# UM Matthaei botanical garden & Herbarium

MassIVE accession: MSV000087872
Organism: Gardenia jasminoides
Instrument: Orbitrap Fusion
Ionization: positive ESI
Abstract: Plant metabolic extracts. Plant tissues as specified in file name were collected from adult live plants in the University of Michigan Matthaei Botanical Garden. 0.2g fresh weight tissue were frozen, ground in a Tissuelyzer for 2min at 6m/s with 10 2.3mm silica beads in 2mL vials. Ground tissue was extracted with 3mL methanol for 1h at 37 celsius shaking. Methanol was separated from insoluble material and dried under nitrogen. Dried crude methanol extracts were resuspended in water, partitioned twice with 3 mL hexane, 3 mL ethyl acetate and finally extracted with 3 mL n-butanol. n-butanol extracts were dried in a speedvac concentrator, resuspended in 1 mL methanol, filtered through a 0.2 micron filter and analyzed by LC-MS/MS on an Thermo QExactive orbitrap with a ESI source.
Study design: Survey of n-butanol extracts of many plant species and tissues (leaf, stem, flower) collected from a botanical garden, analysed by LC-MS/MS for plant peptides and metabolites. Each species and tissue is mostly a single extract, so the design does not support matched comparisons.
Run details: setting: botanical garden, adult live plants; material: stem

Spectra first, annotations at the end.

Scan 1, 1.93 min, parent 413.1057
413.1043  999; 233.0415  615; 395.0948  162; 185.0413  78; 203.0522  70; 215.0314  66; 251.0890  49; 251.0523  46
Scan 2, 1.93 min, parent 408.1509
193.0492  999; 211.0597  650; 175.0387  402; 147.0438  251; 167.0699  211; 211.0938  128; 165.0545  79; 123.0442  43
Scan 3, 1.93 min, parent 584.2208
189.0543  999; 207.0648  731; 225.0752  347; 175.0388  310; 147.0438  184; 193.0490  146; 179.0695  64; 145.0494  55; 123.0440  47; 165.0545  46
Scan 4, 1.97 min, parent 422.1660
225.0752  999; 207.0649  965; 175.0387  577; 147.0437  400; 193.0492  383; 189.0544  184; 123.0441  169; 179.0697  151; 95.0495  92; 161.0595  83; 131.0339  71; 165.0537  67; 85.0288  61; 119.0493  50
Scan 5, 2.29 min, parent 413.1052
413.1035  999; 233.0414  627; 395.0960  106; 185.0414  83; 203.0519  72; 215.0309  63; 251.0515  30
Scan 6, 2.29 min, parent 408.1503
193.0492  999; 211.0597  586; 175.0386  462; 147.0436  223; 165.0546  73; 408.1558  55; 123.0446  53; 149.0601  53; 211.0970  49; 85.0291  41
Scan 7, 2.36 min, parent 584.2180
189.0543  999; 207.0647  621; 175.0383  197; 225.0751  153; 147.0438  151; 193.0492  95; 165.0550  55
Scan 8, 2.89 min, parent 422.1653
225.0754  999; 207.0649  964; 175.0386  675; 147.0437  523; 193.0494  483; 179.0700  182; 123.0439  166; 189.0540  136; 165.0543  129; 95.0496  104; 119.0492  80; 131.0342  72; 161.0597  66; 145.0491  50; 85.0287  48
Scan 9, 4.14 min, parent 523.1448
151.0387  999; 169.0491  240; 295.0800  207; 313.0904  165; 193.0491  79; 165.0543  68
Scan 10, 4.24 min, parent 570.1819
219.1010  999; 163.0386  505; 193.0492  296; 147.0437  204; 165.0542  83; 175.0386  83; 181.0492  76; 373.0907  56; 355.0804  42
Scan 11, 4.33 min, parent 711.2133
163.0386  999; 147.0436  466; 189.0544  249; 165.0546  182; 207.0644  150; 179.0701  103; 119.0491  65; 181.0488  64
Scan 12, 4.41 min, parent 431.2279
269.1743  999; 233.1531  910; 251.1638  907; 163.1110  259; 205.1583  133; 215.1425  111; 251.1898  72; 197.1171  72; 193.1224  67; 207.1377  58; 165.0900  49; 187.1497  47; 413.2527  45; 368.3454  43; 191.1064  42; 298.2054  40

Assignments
1 (413.1057): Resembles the [M+Na]+ spectrum of Geniposidic acid (O=C(O)C1=COC(OC2OC(CO)C(O)C(O)C2O)C2C(CO)=CCC12, m/z 397.1105); the precursor differs by +O. Formula C16H22O11, [M+Na]+. Reads as an extra oxygen (hydroxylated or oxidized form). The scaffold is a hypothesis.
Annotated peaks: 413.1043 C16H22NaO11+ precursor | 395.0948 C16H20NaO10+ | 251.0523 C10H12NaO6+ | 233.0415 C10H10NaO5+ | 215.0314 C10H8NaO4+ | 203.0522 C6H12NaO6+ | 185.0413 C6H10NaO5+
2 (408.1509): Likely formula C16H22O11 ([M+NH4]+, ion C16H26NO11+). Likely class: Prenol lipids.
Annotated peaks: 211.0597 C10H11O5+ | 193.0492 C10H9O4+ | 175.0387 C10H7O3+ | 167.0699 C9H11O3+ | 165.0545 C9H9O3+ | 147.0438 C9H7O2+ | 123.0442 C7H7O2+
Structure candidates for C16H22O11 [M+NH4]+, most likely first: Monotropein, O=C(O)C1=COC(OC2OC(CO)C(O)C(O)C2O)C2C1C=CC2(O)CO 0.30 | Deacetylasperulosidic acid, O=C(O)C1=COC(OC2OC(CO)C(O)C(O)C2O)C2C(CO)=CC(O)C12 0.11 | something else 0.59
3 (584.2208): Likely formula C23H34O16 ([M+NH4]+, ion C23H38NO16+). Likely class: Prenol lipids. Estimated probability 0.98.
Annotated peaks: 225.0752 C11H13O5+ | 207.0648 C11H11O4+ | 193.0490 C10H9O4+ | 189.0543 C11H9O3+ | 179.0695 C10H11O3+ | 175.0388 C10H7O3+ | 165.0545 C9H9O3+ | 147.0438 C9H7O2+ | 145.0494 C6H9O4+ | 123.0440 C7H7O2+
4 (422.1660): C17H24O11, seen as [M+NH4]+. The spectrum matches gardenoside, COC(=O)C1=COC(OC2OC(CO)C(O)C(O)C2O)C2C1C=CC2(O)CO (MSI level 2). Could also be Feretoside (COC(=O)C1=COC(OC2OC(CO)C(O)C(O)C2O)C2C(CO)=CC(O)C12). (Lipids and lipid-like molecules / Prenol lipids).
Annotated peaks: 225.0752 C11H13O5+ | 207.0649 C11H11O4+ | 193.0492 C10H9O4+ | 189.0544 C11H9O3+ | 179.0697 C10H11O3+ | 175.0387 C10H7O3+ | 165.0537 C9H9O3+ | 161.0595 C10H9O2+ | 147.0437 C9H7O2+ | 131.0339 C5H7O4+ | 123.0441 C7H7O2+ | 95.0495 C6H7O+ | 85.0288 C4H5O2+
5 (413.1052): Likely formula C16H22O11 ([M+Na]+, ion C16H22NaO11+). Likely class: Prenol lipids.
Annotated peaks: 413.1035 C16H22NaO11+ precursor | 395.0960 C16H20NaO10+ | 251.0515 C10H12NaO6+ | 233.0414 C10H10NaO5+ | 215.0309 C10H8NaO4+ | 203.0519 C6H12NaO6+ | 185.0414 C6H10NaO5+
Structure candidates for C16H22O11 [M+Na]+, most likely first: Monotropein, O=C(O)C1=COC(OC2OC(CO)C(O)C(O)C2O)C2C1C=CC2(O)CO 0.17 | Theveside, O=C(O)C1=COC(OC2OC(CO)C(O)C(O)C2O)C2C(CO)=CCC12O 0.08 | O=CC1=COC(OC2OC(CO)C(O)C(O)C2O)C2C(C(=O)O)CCC12O (in silico) 0.03 | something else 0.72
6 (408.1503): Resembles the [M+NH4]+ spectrum of Theviridoside (COC(=O)C1=COC(OC2OC(CO)C(O)C(O)C2O)C2C(CO)=CCC12O, m/z 422.1657); the precursor differs by -CH2. Ion C16H26NO11+, neutral C16H22O11. Treat the relationship as a lead only.
Annotated peaks: 211.0597 C10H11O5+ | 193.0492 C10H9O4+ | 175.0386 C10H7O3+ | 165.0546 C9H9O3+ | 147.0436 C9H7O2+
7 (584.2180): Likely formula C23H34O16 ([M+NH4]+, ion C23H38NO16+). Likely class: Prenol lipids. Estimated probability 0.95.
Annotated peaks: 225.0751 C11H13O5+ | 207.0647 C11H11O4+ | 193.0492 C10H9O4+ | 189.0543 C11H9O3+ | 175.0383 C10H7O3+ | 165.0550 C9H9O3+ | 147.0438 C9H7O2+
8 (422.1653): gardenoside, C17H24O11, [M+NH4]+, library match (level 2). SMILES C1(CO)OC(OC2OC=C(C(=O)OC)C3C=CC(O)(CO)C23)C(O)C(O)C1O Ambiguous: Feretoside (COC(=O)C1=COC(OC2OC(CO)C(O)C(O)C2O)C2C(CO)=CC(O)C12) fits too. Compound class: Lipids and lipid-like molecules / Prenol lipids.
Annotated peaks: 225.0754 C11H13O5+ | 207.0649 C11H11O4+ | 193.0494 C10H9O4+ | 189.0540 C11H9O3+ | 179.0700 C10H11O3+ | 175.0386 C10H7O3+ | 165.0543 C9H9O3+ | 161.0597 C10H9O2+ | 147.0437 C9H7O2+ | 145.0491 C6H9O4+ | 131.0342 C5H7O4+ | 123.0439 C7H7O2+ | 95.0496 C6H7O+ | 85.0287 C4H5O2+
9 (523.1448): Likely formula C24H26O13 ([M+H]+, ion C24H27O13+). Likely class: Tannins. Estimated probability 0.89.
Annotated peaks: 313.0904 C14H17O8+ | 295.0800 C14H15O7+ | 193.0491 C10H9O4+ | 169.0491 C8H9O4+ | 165.0543 C9H9O3+ | 151.0387 C8H7O3+
10 (570.1819): Likely formula C25H28O14 ([M+NH4]+, ion C25H32NO14+).
Annotated peaks: 373.0907 C19H17O8+ | 219.1010 C13H15O3+ | 193.0492 C10H9O4+ | 181.0492 C9H9O4+ | 175.0386 C10H7O3+ | 165.0542 C9H9O3+ | 163.0386 C9H7O3+ | 147.0437 C9H7O2+
Structure candidates for C25H28O14 [M+NH4]+, most likely first: O=C(C=Cc1ccc(O)c(O)c1)OCC1=CC(O)C2C(C(=O)O)=COC(OC3OC(CO)C(O)C(O)C3O)C12 (in silico) 0.11 | something else 0.89
11 (711.2133): Composition C32H39O18+; not identified further. Estimated probability 0.98.
Annotated peaks: 207.0644 C11H11O4+ | 189.0544 C11H9O3+ | 181.0488 C9H9O4+ | 179.0701 C10H11O3+ | 165.0546 C9H9O3+ | 163.0386 C9H7O3+ | 147.0436 C9H7O2+ | 119.0491 C8H7O+
12 (431.2279): Likely formula C21H34O9 ([M+H]+, ion C21H35O9+). Likely class: Prenol lipids. Estimated probability 0.93.
Annotated peaks: 269.1743 C15H25O4+ | 251.1638 C15H23O3+ | 233.1531 C15H21O2+ | 215.1425 C15H19O+ | 207.1377 C13H19O2+ | 205.1583 C14H21O+ | 197.1171 C11H17O3+ | 193.1224 C12H17O2+ | 191.1064 C12H15O2+ | 165.0900 C10H13O2+ | 163.1110 C11H15O+
Structure candidates for C21H34O9 [M+H]+, most likely first: CC1=C2CC(=O)C(C)C2CC(O)(C(C)(C)O)C(OC2OC(CO)C(O)C(O)C2O)C1 0.08 | CC1=C2CC(O)(C(C)(C)O)C(OC3OC(CO)C(O)C(O)C3O)CCC2C(C)C1=O 0.04 | something else 0.88
